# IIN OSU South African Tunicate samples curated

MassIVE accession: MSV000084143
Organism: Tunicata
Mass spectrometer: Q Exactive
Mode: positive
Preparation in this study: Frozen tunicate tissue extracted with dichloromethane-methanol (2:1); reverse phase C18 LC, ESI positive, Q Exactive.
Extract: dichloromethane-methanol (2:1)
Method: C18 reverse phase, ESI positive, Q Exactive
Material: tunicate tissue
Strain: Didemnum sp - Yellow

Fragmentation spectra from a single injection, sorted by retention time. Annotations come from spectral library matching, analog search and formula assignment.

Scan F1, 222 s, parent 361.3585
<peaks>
81.0700 / 19 C6H9+
84.0810 / 9 C5H10N+
93.0700 / 5 C7H9+
95.0855 / 17 C7H11+
107.0853 / 6 C8H11+
109.1012 / 16 C8H13+
123.1167 / 7 C9H15+
135.1167 / 9 C10H15+
137.1324 / 13 C10H17+
140.1433 / 100 C9H18N+
149.1324 / 13 C11H17+
157.1698 / 4 C9H21N2+
276.2685 / 40 C19H34N+ (C5H11N lost)
361.3578 / 71 precursor
</peaks>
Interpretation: Ion C24H45N2+, likely [M+H]+ of C24H44N2; structure open. Confidence 0.98.

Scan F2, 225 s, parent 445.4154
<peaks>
81.0701 / 9 C6H9+
93.0700 / 4
95.0856 / 10 C7H11+
109.1010 / 9 C8H13+
123.1171 / 5 C9H15+
135.1167 / 6 C10H15+
137.1324 / 10 C10H17+
140.1432 / 100 C9H18N+
149.1323 / 8 C11H17+
156.1385 / 17 C9H18NO+
224.2014 / 8 C14H26NO+
276.2683 / 23 C19H34N+
360.3243 / 10
445.4149 / 51 precursor
</peaks>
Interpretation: Ion C29H53N2O+, likely [M+H]+ of C29H52N2O; structure open. Confidence 0.92.
Chance of each structure for C29H52N2O [M+H]+: CC(C)=CCNCCCCN(CC=C(C)CO)CC1C(C)=CCC2C(C)(C)CCCC12C (in silico) 0.13; CC(C)=CCNCCCCN(CC=C(C)C)CC1C(C)=CCC2C(C)(C)C(O)CCC12C 0.06; CC(C)=CCNCCCC[N+]([O-])(CC=C(C)C)CC1C(C)=CCC2C(C)(C)CCCC12C (in silico) 0.03; CC(C)=CCNCCCCN(CC1OC1(C)C)CC1C(C)=CCC2C(C)(C)CCCC12C (in silico) 0.03; not listed 0.75

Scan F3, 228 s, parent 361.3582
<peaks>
81.0700 / 22 C6H9+
84.0809 / 5 C5H10N+
95.0855 / 19 C7H11+
107.0855 / 5 C8H11+
109.1011 / 16 C8H13+
121.1014 / 5 C9H13+
123.1166 / 8 C9H15+
135.1167 / 11 C10H15+
137.1324 / 23 C10H17+
140.1433 / 100 C9H18N+
149.1326 / 15 C11H17+
157.1700 / 8 C9H21N2+
276.2686 / 42 C19H34N+ (C5H11N lost)
361.3575 / 84 precursor
</peaks>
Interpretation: Ion C24H45N2+, likely [M+H]+ of C24H44N2; structure open. Confidence 0.98.

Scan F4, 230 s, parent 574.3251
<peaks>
86.0965 / 11 C5H12N+
104.1070 / 100 C5H14NO+
124.9997 / 3
184.0733 / 20
433.2209 / 7
531.1974 / 2
574.3245 / 23 precursor
</peaks>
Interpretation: Composition C26H54ClNO8P+; not identified further. Likely class: Glycerophospholipids. Confidence 0.90.
Chance of each structure for C26H54ClNO8P [M]+: CCCCCCCCC(O)C(Cl)CCCCCCCC(=O)OC(CO)CO[P+]([O-])(O)OCC[N+](C)(C)C 0.14; not listed 0.86

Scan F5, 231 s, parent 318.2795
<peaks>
91.0542 / 39 C7H7+
95.0857 / 1
226.2165 / 22 C14H28NO+ (C7H8 lost)
282.7658 / 1
318.2791 / 100 precursor
</peaks>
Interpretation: Ion C21H36NO+, likely [M]+ of C21H36NO; structure open. Likely class: Benzene and substituted derivatives. Confidence 0.92.
Chance of each structure for C21H36NO [M]+: CC(=O)CCCCCCCCCC[N+](C)(C)Cc1ccccc1 (in silico) 0.23; not listed 0.77

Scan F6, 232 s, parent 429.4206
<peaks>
98.0965 / 3
140.1433 / 100 C9H18N+
290.2842 / 12 C20H36N+
429.4203 / 22 precursor
</peaks>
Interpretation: Composition C29H53N2+; not identified further. Confidence 0.99.

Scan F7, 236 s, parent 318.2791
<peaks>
91.0543 / 32 C7H7+
93.1242 / 1
95.0859 / 1
113.0964 / 1
183.1744 / 3 C12H23O+
186.9284 / 1
226.2166 / 23 C14H28NO+ (C7H8 lost)
248.8044 / 1
267.7371 / 1
277.1410 / 4
318.2790 / 100 precursor
</peaks>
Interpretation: Composition C21H36NO+; not identified further. Likely class: Benzene and substituted derivatives. Confidence 1.00.

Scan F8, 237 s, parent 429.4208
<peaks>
140.1433 / 100 C9H18N+
290.2840 / 13 C20H36N+
299.1227 / 3
429.4198 / 22 precursor
</peaks>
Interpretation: Ion C29H53N2+, likely [M+H]+ of C29H52N2; structure open. Confidence 0.96.
Chance of each structure for C29H52N2 [M+H]+: CC(C)=CCNCCCCN(CC=C(C)C)CC1C(C)=CCC2C(C)(C)CCCC12C 0.43; not listed 0.57

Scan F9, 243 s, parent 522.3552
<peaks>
86.0965 / 10 C5H12N+
104.1070 / 100 C5H14NO+
124.9998 / 4 C2H6O4P+
184.0733 / 19
504.3447 / 32 C26H51NO6P+ (H2O lost)
</peaks>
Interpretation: Composition C26H53NO7P+; not identified further. Likely class: Glycerophospholipids. Confidence 0.90.

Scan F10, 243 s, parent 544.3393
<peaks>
86.0965 / 15 C5H12N+
104.1069 / 87 C5H14NO+
146.9819 / 8 C2H5NaO4P+
164.9920 / 3
184.0730 / 7
361.2733 / 4
441.3168 / 6
485.2629 / 100 C23H43NaO7P+ (C3H9N lost)
544.3378 / 18 precursor
</peaks>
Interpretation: C26H52NO7P, seen as [M+Na]+: LPC 18:1. Compound class: lysophosphatidylcholine.

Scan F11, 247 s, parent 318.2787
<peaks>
83.0854 / 2
84.0808 / 4 C5H10N+
85.0647 / 2
91.0542 / 33 C7H7+
95.0854 / 2
100.1119 / 3 C6H14N+
109.1012 / 5 C8H13+
127.1116 / 10 C8H15O+
136.1118 / 5 C9H14N+
183.1743 / 78 C12H23O+
219.1746 / 37 C15H23O+ (C6H13N lost)
226.2159 / 7 C14H28NO+ (C7H8 lost)
277.1406 / 2
318.2786 / 100 precursor
</peaks>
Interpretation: Best ion formula, uncertain: C21H36NO+. Confidence 0.85.

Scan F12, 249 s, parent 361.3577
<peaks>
81.0700 / 16 C6H9+
84.0807 / 4 C5H10N+
93.0698 / 6 C7H9+
95.0855 / 10 C7H11+
107.0855 / 4 C8H11+
109.1012 / 13 C8H13+
121.1013 / 5 C9H13+
123.1166 / 8 C9H15+
135.1168 / 8 C10H15+
140.1433 / 17 C9H18N+
149.1324 / 12 C11H17+
157.1701 / 11 C9H21N2+
290.2844 / 7 C20H36N+ (C4H9N lost)
361.3575 / 100 precursor
</peaks>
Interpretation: Ion C24H45N2+, likely [M+H]+ of C24H44N2; structure open. Confidence 0.95.
Chance of each structure for C24H44N2 [M+H]+: CC(C)=CCCC(C)=CCCC(C)=CCN(CC=C(C)C)CCCCN (in silico) 0.21; not listed 0.79

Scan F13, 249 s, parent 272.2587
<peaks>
86.0600 / 4 C4H8NO+
100.0757 / 13 C5H10NO+
104.0706 / 3
195.1376 / 4
254.2479 / 100 C16H32NO+ (H2O lost)
255.1589 / 3
272.2588 / 47 precursor
</peaks>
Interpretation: Ion C16H34NO2+, likely [M+H]+ of C16H33NO2; structure open. Confidence 0.80.
Chance of each structure for C16H33NO2 [M+H]+: CCCCCCCCCCCCN1CCOC(O)C1 (in silico) 0.11; not listed 0.89

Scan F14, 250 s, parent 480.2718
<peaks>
81.0701 / 25 C6H9+
83.0857 / 22 C6H11+
93.0700 / 14 C7H9+
95.0855 / 40 C7H11+
107.0855 / 16 C8H11+
109.1010 / 22 C8H13+
119.0341 / 23 C4H7O4+
121.1013 / 15 C9H13+
135.1167 / 14 C10H15+
181.1587 / 31 C12H21O+
219.2108 / 36 C16H27+
247.2051 / 20 C17H27O+
321.2421 / 13 C20H33O3+
339.2524 / 100 C20H35O4+
</peaks>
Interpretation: Composition C22H43NO8P+; not identified further. Confidence 0.99.

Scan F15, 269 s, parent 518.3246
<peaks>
86.0966 / 15 C5H12N+
104.1071 / 31 C5H14NO+
124.9999 / 6 C2H6O4P+
184.0734 / 100
500.3151 / 3
518.3235 / 10 precursor
</peaks>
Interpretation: Fragments are those of a lysophosphatidylcholine. Mass fits LPC 18:3, C26H48NO7P, as [M+H]+. Double-bond position and branching are not determined.

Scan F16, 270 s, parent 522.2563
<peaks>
86.0965 / 9 C5H12N+
95.0854 / 6 C7H11+
104.1069 / 60 C5H14NO+
120.9664 / 19
164.0081 / 12 C2H8NNaO4P+
184.0732 / 20
195.0027 / 8 C3H9NaO6P+
273.1333 / 12
359.2574 / 11 C23H35O3+
381.2393 / 11 C23H34NaO3+
399.2502 / 8
461.2077 / 26 C23H35NaO6P+ (C2H7NO lost)
479.2175 / 100 C23H37NaO7P+ (C2H5N lost)
522.2590 / 37 precursor
</peaks>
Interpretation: Composition C25H42NNaO7P+; not identified further. Likely class: Glycerophospholipids. Confidence 0.97.

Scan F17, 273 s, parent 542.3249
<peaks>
86.0965 / 16 C5H12N+
104.1070 / 57 C5H14NO+
124.9999 / 7 C2H6O4P+
184.0733 / 100
524.3119 / 5 C28H47NO6P+ (H2O lost)
542.3241 / 14 precursor
</peaks>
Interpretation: Level 3: LPC 20:5 | C28H48NO7P | [M+H]+. The chain is known only by its carbons and double bonds.

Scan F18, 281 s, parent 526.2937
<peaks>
79.0545 / 20 C6H7+
81.0702 / 14 C6H9+
86.0966 / 19 C5H12N+
91.0543 / 23 C7H7+
93.0701 / 18 C7H9+
95.0855 / 14 C7H11+
104.1071 / 100 C5H14NO+
105.0700 / 14 C8H9+
107.0857 / 11 C8H11+
119.0856 / 15 C9H11+
131.0857 / 11 C10H11+
184.0734 / 80
385.2740 / 95 C25H37O3+
467.3015 / 70
</peaks>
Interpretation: Composition C27H45NO7P+; not identified further. Likely class: Glycerophospholipids. Confidence 0.99.

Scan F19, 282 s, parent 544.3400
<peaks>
86.0966 / 14 C5H12N+
104.1070 / 27 C5H14NO+
124.9999 / 6 C2H6O4P+
184.0734 / 100
526.3289 / 3
544.3400 / 6 precursor
</peaks>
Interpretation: [M+H]+ of LPC 20:4, C28H50NO7P (rule-based lipid annotation). The chain is known only by its carbons and double bonds.

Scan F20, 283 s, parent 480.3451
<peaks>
86.0966 / 10 C5H12N+
104.1071 / 100 C5H14NO+
124.9999 / 6 C2H6O4P+
184.0734 / 15
480.3452 / 22 precursor
</peaks>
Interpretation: Composition C24H51NO6P+; not identified further. Likely class: Glycerophospholipids. Confidence 1.00.

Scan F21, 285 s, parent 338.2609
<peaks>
83.0859 / 1
91.0542 / 56 C7H7+
210.2215 / 11 C14H28N+
212.2375 / 6 C14H30N+
246.1984 / 16 C14H29ClN+ (C7H8 lost)
279.2313 / 1
287.0828 / 1
302.2841 / 17 C21H36N+ (HCl lost)
338.2603 / 100 precursor
</peaks>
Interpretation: Composition C21H37ClN+; not identified further. Likely class: Benzene and substituted derivatives. Confidence 1.00.

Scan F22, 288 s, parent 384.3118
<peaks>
85.0285 / 100 C4H5O2+
109.1012 / 2
144.1014 / 3
184.0727 / 2
223.2060 / 5 C15H27O+
241.2161 / 8 C15H29O2+
325.2373 / 19 C19H33O4+ (C3H9N lost)
384.3107 / 62 precursor
</peaks>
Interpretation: Fragments are those of a acylcarnitine. Mass fits CAR 15:1, C22H41NO4, as [M+H]+.

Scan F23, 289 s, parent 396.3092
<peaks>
81.0700 / 4
83.0857 / 6 C6H11+
85.0285 / 100 C4H5O2+
85.1013 / 7 C6H13+
89.0598 / 15
95.0855 / 6 C7H11+
133.0859 / 10
144.1019 / 4 C7H14NO2+
184.0735 / 9
235.2056 / 4
239.1480 / 5
337.2365 / 6 C20H33O4+ (C3H9N lost)
379.3056 / 7
396.3111 / 74 precursor
</peaks>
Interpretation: [M+H]+ of CAR 16:2, C23H41NO4 (rule-based lipid annotation).

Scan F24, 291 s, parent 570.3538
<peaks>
86.0965 / 17 C5H12N+
101.0595 / 3
104.1070 / 54 C5H14NO+
124.9999 / 7 C2H6O4P+
184.0733 / 100
552.3408 / 4
570.3539 / 13 precursor
</peaks>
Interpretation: [M+H]+ of LPC 22:5, C30H52NO7P (rule-based lipid annotation).

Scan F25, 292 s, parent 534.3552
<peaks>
86.0965 / 15 C5H12N+
104.1070 / 100 C5H14NO+
146.9816 / 3
184.0734 / 7
431.2528 / 9 C20H41NaO6P+
475.2243 / 4
475.2795 / 92 C22H45NaO7P+ (C3H9N lost)
534.3549 / 16 precursor
</peaks>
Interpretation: Ion C25H54NNaO7P+, likely [M+Na]+ of C25H54NO7P; structure open. Likely class: Glycerophospholipids. Confidence 0.99.
Chance of each structure for C25H54NO7P [M+Na]+: 1-O-(2-methoxyhexadecyl)-glycerol-3-phosphocholine, CCCCCCCCCCCCCCC(COCC(O)COP(=O)([O-])OCC[N+](C)(C)C)OC 0.30; CCCCCCCCCCCCCCCC(C)(O)OCC(O)COP(=O)([O-])OCC[N+](C)(C)C 0.06; CCCCCCCCCCCCCCC(O)COCC(COP(=O)([O-])OCC[N+](C)(C)C)OC 0.06; not listed 0.58

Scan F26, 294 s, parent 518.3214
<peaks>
86.0965 / 15 C5H12N+
104.1069 / 100 C5H14NO+
146.9817 / 18 C2H5NaO4P+
313.2735 / 11 C19H37O3+
459.2479 / 67 C21H41NaO7P+ (C3H9N lost)
518.3212 / 25 precursor
</peaks>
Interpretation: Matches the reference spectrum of LPC 16:0: C24H50NO7P, ion [M+Na]+. (lysophosphatidylcholine)

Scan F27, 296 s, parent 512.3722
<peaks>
86.0965 / 12 C5H12N+
104.1070 / 100 C5H14NO+
124.9998 / 6 C2H6O4P+
184.0733 / 22
409.3184 / 3
512.3710 / 26 precursor
</peaks>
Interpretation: Composition C25H55NO7P+; not identified further. Confidence 0.99.

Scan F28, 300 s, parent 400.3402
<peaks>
83.0856 / 2
85.0285 / 100 C4H5O2+
91.0544 / 10 C7H7+
95.0856 / 3
99.0440 / 8 C5H7O2+
109.1011 / 3
144.1017 / 3
272.2137 / 3
328.2997 / 2
341.2688 / 12 C20H37O4+ (C3H9N lost)
364.2770 / 10
400.3421 / 86 precursor
</peaks>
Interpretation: Lipid: CAR 16:0 (C23H45NO4, [M+H]+).

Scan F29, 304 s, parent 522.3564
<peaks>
86.0966 / 15 C5H12N+
104.1071 / 67 C5H14NO+
124.9997 / 6 C2H6O4P+
184.0735 / 100
504.3450 / 7 C26H51NO6P+ (H2O lost)
522.3566 / 20 precursor
</peaks>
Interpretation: lysophosphatidylcholine; LPC 18:1; C26H52NO7P; [M+H]+.

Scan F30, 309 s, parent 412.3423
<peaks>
81.0701 / 2
83.0857 / 6 C6H11+
85.0286 / 100 C4H5O2+
87.0443 / 3
95.0856 / 2
97.1012 / 7 C7H13+
111.1169 / 4
144.1019 / 5 C7H14NO2+
209.2269 / 2
251.2373 / 7 C17H31O+
269.2475 / 4 C17H33O2+
353.2686 / 16 C21H37O4+ (C3H9N lost)
412.3423 / 96 precursor
</peaks>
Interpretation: CAR 17:1, C24H45NO4, [M+H]+; acylcarnitine by its class-specific fragments.

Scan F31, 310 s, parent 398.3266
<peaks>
83.0857 / 3
85.0285 / 100 C4H5O2+
97.1013 / 2
144.1017 / 4
237.2211 / 11 C16H29O+
255.2317 / 9 C16H31O2+
339.2531 / 18 C20H35O4+ (C3H9N lost)
398.3269 / 66 precursor
</peaks>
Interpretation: Lipid: CAR 16:1 (C23H43NO4, [M+H]+). The chain is known only by its carbons and double bonds.

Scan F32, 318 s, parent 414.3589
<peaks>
79.0544 / 3
81.0700 / 3
85.0286 / 100 C4H5O2+
87.9770 / 3
95.0857 / 4
97.1013 / 3
105.0700 / 2
109.1014 / 4
119.0855 / 18 C9H11+
144.1021 / 4 C7H14NO2+
184.0735 / 5
235.2429 / 4 C17H31+
355.2886 / 10
414.3587 / 81 precursor
</peaks>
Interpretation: Composition C24H48NO4+; not identified further. Likely class: Fatty Acyls. Confidence 1.00.

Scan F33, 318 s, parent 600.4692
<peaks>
85.1013 / 26 C6H13+
87.0441 / 7 C4H7O2+
89.0598 / 100 C4H9O2+
97.1012 / 7 C7H13+
99.1167 / 5 C7H15+
117.0909 / 8 C6H13O2+
133.0859 / 77 C6H13O3+
177.1121 / 24 C8H17O4+
184.0730 / 11
221.1379 / 6 C10H21O5+
301.2727 / 8 C18H37O3+
415.2532 / 9 C18H39O10+
583.4406 / 14 C30H63O10+ (NH3 lost)
600.4673 / 8 precursor
</peaks>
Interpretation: Ion C30H66NO10+, likely [M+NH4]+ of C30H62O10; structure open. Likely class: Organooxygen compounds. Confidence 0.96.
Chance of each structure for C30H62O10 [M+NH4]+: CCCCCCCCCCOCC(C)OCC(C)OCCOCCOCCOCCOCCOCCOCCO 0.51; Polidocanol, CCCCCCCCCCCCOCCOCCOCCOCCOCCOCCOCCOCCOCCO 0.03; not listed 0.46
